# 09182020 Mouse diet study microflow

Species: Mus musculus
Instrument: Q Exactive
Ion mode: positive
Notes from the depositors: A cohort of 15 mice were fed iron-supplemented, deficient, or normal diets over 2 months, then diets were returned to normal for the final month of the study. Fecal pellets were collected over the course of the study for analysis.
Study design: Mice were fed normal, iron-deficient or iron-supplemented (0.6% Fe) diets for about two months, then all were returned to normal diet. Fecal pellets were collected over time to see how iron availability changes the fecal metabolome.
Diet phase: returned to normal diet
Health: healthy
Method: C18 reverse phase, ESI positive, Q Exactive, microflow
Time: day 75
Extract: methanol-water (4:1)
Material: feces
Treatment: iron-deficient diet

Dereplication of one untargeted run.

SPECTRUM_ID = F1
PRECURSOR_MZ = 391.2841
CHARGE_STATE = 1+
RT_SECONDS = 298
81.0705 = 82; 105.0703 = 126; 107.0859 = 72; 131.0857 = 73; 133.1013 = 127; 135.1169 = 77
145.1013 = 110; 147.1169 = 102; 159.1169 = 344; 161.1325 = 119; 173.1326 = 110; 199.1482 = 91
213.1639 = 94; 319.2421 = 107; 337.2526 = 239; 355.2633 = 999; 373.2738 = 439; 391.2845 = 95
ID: Fragments: 373.2738 C24H37O3+, 355.2633 C24H35O2+, 159.1169 C12H15+. Likely formula C24H38O4 ([M+H]+, ion C24H39O4+). Class: Steroids and steroid derivatives. (p = 0.81).
Structure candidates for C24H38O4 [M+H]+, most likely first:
  CC(CCC(=O)O)C1CCC2C3CC(=O)C4CC(O)CCC4(C)C3CCC12C 9%
  3beta,7beta-Dihydroxychol-5-en-24-oic Acid, CC(CCC(=O)O)C1CCC2C3C(O)C=C4CC(O)CCC4(C)C3CCC12C 5%
  something else 86%

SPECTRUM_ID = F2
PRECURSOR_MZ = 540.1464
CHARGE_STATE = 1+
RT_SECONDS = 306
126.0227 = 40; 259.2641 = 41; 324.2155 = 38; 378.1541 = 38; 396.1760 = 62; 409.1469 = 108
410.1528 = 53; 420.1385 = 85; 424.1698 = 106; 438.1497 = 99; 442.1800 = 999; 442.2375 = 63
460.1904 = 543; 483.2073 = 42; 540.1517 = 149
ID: No annotation.

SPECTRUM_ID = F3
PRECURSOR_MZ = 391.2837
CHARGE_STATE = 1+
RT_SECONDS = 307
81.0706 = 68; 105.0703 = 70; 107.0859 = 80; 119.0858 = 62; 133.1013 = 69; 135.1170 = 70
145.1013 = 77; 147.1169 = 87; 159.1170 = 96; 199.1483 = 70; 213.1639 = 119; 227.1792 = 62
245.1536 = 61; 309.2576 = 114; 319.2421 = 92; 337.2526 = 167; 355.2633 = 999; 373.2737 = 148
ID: Losses: H4O2 (two waters) to 355.2633. Putatively cholic acid (C24H40O5, [M+H-H2O]+): CC(CCC(=O)O)C1CCC2C3C(O)CC4CC(O)CCC4(C)C3CC(O)C12C. Class: Steroids and steroid derivatives.
